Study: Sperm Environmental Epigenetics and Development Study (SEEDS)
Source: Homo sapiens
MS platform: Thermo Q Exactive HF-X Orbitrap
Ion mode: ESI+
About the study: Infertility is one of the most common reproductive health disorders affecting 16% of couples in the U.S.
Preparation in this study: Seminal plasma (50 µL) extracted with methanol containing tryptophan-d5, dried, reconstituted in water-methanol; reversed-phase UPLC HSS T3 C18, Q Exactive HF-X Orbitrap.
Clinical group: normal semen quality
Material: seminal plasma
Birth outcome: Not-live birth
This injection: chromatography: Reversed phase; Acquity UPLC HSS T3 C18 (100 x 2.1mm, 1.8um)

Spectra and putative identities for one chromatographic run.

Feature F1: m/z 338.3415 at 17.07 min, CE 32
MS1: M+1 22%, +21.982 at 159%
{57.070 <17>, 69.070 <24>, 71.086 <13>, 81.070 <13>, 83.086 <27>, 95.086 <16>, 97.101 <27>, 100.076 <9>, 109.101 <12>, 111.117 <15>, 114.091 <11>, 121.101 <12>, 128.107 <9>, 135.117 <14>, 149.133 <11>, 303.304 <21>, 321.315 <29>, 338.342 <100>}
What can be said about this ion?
Ion formula C22H44NO+; adduct and structure open. May be an in-source fragment. Estimated probability 1.00.
Fragment ions: 57.070 C4H9+; 69.070 C5H9+; 71.086 C5H11+; 81.070 C6H9+; 83.086 C6H11+; 95.086 C7H11+; 97.101 C7H13+; 100.076 C5H10NO+; 109.101 C8H13+; 111.117 C8H15+; 114.091 C6H12NO+; 121.101 C9H13+; 128.107 C7H14NO+; 135.117 C10H15+; 149.133 C11H17+; 303.304 C22H39+ (loss of H2O + NH3); 321.315 C22H41O+ (loss of NH3); 338.342 C22H44NO+ precursor

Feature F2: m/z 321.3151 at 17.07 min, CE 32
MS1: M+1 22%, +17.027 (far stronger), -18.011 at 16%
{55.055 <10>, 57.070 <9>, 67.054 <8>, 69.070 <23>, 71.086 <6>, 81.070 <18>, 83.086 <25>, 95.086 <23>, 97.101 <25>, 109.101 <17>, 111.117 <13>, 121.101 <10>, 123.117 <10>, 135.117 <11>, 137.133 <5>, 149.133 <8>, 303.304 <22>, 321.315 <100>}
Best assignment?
Ion formula C22H41O+; adduct and structure open. May be an in-source fragment. Estimated probability 1.00.
Fragment ions: 55.055 C4H7+; 57.070 C4H9+; 67.054 C5H7+; 69.070 C5H9+; 71.086 C5H11+; 81.070 C6H9+; 83.086 C6H11+; 95.086 C7H11+; 97.101 C7H13+; 109.101 C8H13+; 111.117 C8H15+; 121.101 C9H13+; 123.117 C9H15+; 135.117 C10H15+; 137.133 C10H17+; 149.133 C11H17+; 303.304 C22H39+ (loss of H2O); 321.315 C22H41O+ precursor

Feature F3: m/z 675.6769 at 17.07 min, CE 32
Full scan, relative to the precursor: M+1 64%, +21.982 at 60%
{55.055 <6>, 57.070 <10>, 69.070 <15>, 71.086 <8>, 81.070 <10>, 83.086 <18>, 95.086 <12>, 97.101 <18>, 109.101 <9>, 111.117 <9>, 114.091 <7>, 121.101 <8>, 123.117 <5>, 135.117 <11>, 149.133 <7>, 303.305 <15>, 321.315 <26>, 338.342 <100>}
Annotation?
Ion formula C44H87N2O2+; adduct and structure open. Class: Fatty Acyls. Estimated probability 0.99.
Fragment ions: 55.055 C4H7+; 57.070 C4H9+; 69.070 C5H9+; 71.086 C5H11+; 81.070 C6H9+; 83.086 C6H11+; 95.086 C7H11+; 97.101 C7H13+; 109.101 C8H13+; 111.117 C8H15+; 114.091 C6H12NO+; 121.101 C9H13+; 123.117 C9H15+; 135.117 C10H15+; 149.133 C11H17+; 303.305 C22H39+; 321.315 C22H41O+; 338.342 C22H44NO+

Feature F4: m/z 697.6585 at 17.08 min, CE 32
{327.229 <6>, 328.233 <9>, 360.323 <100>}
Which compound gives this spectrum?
Ion formula C44H86N2NaO2+; adduct and structure open. This ion alone may not settle the call. Estimated probability 0.97.
Fragment ions: 360.323 C22H43NNaO+

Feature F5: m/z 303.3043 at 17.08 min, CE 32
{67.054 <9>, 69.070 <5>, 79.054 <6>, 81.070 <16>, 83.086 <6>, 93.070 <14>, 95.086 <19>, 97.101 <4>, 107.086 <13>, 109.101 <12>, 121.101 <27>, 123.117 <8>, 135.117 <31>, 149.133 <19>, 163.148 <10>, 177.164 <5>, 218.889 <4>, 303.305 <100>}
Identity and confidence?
Ion formula C22H39+; adduct and structure open. May be an in-source fragment. Estimated probability 1.00.
Fragment ions: 67.054 C5H7+; 69.070 C5H9+; 79.054 C6H7+; 81.070 C6H9+; 83.086 C6H11+; 93.070 C7H9+; 95.086 C7H11+; 97.101 C7H13+; 107.086 C8H11+; 109.101 C8H13+; 121.101 C9H13+; 123.117 C9H15+; 135.117 C10H15+; 149.133 C11H17+; 163.148 C12H19+; 177.164 C13H21+; 303.305 C22H39+ precursor

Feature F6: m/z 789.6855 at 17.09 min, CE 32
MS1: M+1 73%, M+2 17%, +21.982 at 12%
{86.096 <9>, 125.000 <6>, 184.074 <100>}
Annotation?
C45H94N2O6P+; most likely C45H93N2O6P as [M+H]+. No structure assigned. Estimated probability 0.97.
Fragment ions: 86.096 C5H12N+; 125.000 C2H6O4P+; 184.074 C5H15NO4P+

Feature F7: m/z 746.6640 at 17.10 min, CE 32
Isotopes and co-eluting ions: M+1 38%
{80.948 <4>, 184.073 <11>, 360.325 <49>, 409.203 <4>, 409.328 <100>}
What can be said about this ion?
No confident match or formula.

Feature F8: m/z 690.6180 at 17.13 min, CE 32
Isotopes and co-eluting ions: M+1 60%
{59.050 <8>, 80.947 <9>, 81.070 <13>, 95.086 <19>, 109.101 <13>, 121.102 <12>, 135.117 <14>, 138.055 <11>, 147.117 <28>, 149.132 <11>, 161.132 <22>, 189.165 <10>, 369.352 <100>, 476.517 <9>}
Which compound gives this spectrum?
CE 20:4, C47H76O2, [M+NH4]+; cholesteryl ester by its class-specific fragments.
Fragment ions: 59.050 C3H7O+; 81.070 C6H9+; 95.086 C7H11+; 109.101 C8H13+; 121.102 C9H13+; 135.117 C10H15+; 138.055 C7H8NO2+; 147.117 C11H15+; 149.132 C11H17+; 161.132 C12H17+; 369.352 C27H45+

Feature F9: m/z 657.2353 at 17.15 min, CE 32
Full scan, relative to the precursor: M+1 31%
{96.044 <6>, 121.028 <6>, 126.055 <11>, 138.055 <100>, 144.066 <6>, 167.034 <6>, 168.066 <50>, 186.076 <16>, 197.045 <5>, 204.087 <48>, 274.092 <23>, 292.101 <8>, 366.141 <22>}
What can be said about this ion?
[M+H-H2O]+ of C25H42N2O19: 3'-SLN, CC(=O)NC1C(O)OC(CO)C(OC2OC(CO)C(O)C(OC3(C(=O)O)CC(O)C(NC(C)=O)C(C(O)C(O)CO)O3)C2O)C1O, or an isomer much like it. Estimated probability 1.00.
Chance of each structure for C25H42N2O19 [M+H-H2O]+: Adgggg, CC(=O)NC1C(O)CC(OC2C(O)C(CO)OC(OC3C(O)C(CO)OC(O)C3NC(C)=O)C2O)(C(=O)O)OC1C(O)C(O)CO 10%; beta-Galp-(1->3)-[beta-Neup5Ac-(2->6)]-GalpNAc, CC(=O)NC1C(O)CC(OCC2OC(O)C(NC(C)=O)C(OC3OC(CO)C(O)C(O)C3O)C2O)(C(=O)O)OC1C(O)C(O)CO 9%; 3'-SLN, CC(=O)NC1C(O)OC(CO)C(OC2OC(CO)C(O)C(OC3(C(=O)O)CC(O)C(NC(C)=O)C(C(O)C(O)CO)O3)C2O)C1O 8%; CC(=O)NC1C(O)OC(COC2(C(=O)O)CC(O)C(NC(C)=O)C(C(O)C(O)CO)O2)C(OC2OC(CO)C(O)C(O)C2O)C1O 7%; none of these 66%
Fragment ions: 96.044 C5H6NO+; 121.028 C7H5O2+; 126.055 C6H8NO2+; 138.055 C7H8NO2+; 144.066 C6H10NO3+; 167.034 C8H7O4+; 168.066 C8H10NO3+; 186.076 C8H12NO4+; 197.045 C9H9O5+; 204.087 C8H14NO5+; 274.092 C11H16NO7+; 366.141 C17H22N2O7+•

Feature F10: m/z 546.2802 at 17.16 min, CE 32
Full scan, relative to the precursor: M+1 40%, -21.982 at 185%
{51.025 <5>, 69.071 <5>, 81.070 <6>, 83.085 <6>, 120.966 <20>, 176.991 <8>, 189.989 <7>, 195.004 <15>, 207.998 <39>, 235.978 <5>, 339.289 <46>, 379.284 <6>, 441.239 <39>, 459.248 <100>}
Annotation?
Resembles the [M+Na]+ spectrum of LPE 18:1 (m/z 502.2904); the precursor differs by +CO2. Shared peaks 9, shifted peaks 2. Formula C24H46NO9P, [M+Na]+. Likely change: a carboxyl group added. The formula is firmer than the structure.
Fragment ions: 81.070 C6H9+; 83.085 C6H11+; 207.998 C3H8NNaO6P+; 339.289 C21H39O3+; 379.284 C23H39O4+; 459.248 C21H41NaO7P+ (loss of C3H5NO2)

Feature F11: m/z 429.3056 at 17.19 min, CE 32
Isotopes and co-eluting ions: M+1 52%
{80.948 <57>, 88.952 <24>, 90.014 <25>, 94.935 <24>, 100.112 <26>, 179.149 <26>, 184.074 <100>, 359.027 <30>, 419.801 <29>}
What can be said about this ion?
Unassigned.

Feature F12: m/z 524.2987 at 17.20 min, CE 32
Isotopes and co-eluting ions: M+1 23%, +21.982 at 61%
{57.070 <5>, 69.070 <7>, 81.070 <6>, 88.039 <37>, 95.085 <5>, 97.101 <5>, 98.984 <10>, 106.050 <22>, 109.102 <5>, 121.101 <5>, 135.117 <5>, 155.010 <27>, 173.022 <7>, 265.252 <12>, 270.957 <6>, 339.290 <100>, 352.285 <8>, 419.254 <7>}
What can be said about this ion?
Tentative: LPS 18:1 (C24H46NO9P, [M+H]+). Double-bond position and branching are not determined.
Fragment ions: 81.070 C6H9+; 88.039 C3H6NO2+; 98.984 H4O4P+; 106.050 C3H8NO3+; 109.102 C8H13+; 121.101 C9H13+; 155.010 C3H8O5P+; 173.022 C3H10O6P+; 265.252 C18H33O+; 339.290 C21H39O3+; 352.285 C21H38NO3+

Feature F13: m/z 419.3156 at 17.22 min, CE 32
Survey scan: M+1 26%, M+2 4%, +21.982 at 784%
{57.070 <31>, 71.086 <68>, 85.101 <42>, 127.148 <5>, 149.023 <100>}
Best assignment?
Formula only (level 4): C26H42O4, [M+H]+.
Fragment ions: 57.070 C4H9+; 71.086 C5H11+; 85.101 C6H13+; 127.148 C9H19+; 149.023 C8H5O3+

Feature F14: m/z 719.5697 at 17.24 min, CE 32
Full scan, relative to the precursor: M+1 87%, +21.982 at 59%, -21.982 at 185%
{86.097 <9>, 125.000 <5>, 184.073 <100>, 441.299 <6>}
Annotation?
C39H80N2O7P+; most likely C39H79N2O7P as [M+H]+. No structure assigned. Estimated probability 0.91.
Fragment ions: 86.097 C5H12N+; 125.000 C2H6O4P+; 184.073 C5H15NO4P+; 441.299 C21H46O7P+

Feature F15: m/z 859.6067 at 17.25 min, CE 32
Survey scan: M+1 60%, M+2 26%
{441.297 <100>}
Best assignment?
Ion formula C52H84NaO8+; adduct and structure open. Class: Benzene and substituted derivatives. Estimated probability 0.97.
Fragment ions: 441.297 C26H42NaO4+

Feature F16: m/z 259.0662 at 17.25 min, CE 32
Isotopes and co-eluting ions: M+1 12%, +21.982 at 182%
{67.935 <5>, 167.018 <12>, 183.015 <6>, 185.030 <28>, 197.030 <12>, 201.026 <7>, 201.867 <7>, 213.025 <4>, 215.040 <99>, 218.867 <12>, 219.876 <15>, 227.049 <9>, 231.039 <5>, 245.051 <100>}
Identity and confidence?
Unknown.

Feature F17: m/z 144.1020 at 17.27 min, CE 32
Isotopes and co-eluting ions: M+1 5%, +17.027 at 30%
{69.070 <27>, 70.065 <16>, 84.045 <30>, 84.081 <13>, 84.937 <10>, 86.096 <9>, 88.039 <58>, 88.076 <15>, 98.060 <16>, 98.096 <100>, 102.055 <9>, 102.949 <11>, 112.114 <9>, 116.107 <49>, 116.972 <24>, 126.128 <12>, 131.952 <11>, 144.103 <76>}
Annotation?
Ion formula C7H14NO2+; adduct and structure open. Estimated probability 0.98.
Fragment ions: 69.070 C5H9+ (loss of C2H5NO2); 70.065 C4H8N+ (loss of C3H6O2); 84.045 C4H6NO+ (loss of C3H8O); 84.081 C5H10N+ (loss of C2H4O2); 86.096 C5H12N+ (loss of C2H2O2); 88.039 C3H6NO2+ (loss of C4H8); 88.076 C4H10NO+ (loss of C3H4O); 98.060 C5H8NO+ (loss of C2H6O); 98.096 C6H12N+ (loss of CH2O2); 102.055 C4H8NO2+ (loss of C3H6); 116.107 C6H14NO+ (loss of CO); 144.103 C7H14NO2+ precursor

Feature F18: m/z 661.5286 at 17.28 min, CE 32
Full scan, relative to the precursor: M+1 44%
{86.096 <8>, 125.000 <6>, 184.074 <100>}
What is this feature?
C36H74N2O6P+; most likely C36H73N2O6P as [M+H]+. No structure assigned. Estimated probability 0.99.
Fragment ions: 86.096 C5H12N+; 125.000 C2H6O4P+; 184.074 C5H15NO4P+

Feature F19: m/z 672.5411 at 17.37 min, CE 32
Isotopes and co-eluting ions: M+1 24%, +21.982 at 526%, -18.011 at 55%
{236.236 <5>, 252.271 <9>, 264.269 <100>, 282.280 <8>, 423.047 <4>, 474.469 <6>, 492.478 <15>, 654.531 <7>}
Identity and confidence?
hexosylceramide; HexCer 18:1;O2/14:0; C38H73NO8; [M+H]+.
Fragment ions: 264.269 C18H34N+; 282.280 C18H36NO+; 492.478 C32H62NO2+; 654.531 C38H72NO7+ (loss of H2O)

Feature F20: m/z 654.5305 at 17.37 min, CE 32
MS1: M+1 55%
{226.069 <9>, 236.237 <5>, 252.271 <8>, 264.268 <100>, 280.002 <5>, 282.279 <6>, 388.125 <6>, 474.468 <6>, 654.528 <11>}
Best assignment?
C38H72NO7+; most likely C38H73NO8 as [M+H-H2O]+. No structure assigned. Estimated probability 0.90.
Fragment ions: 236.237 C16H30N+; 264.268 C18H34N+; 282.279 C18H36NO+; 474.468 C32H60NO+; 654.528 C38H72NO7+ precursor
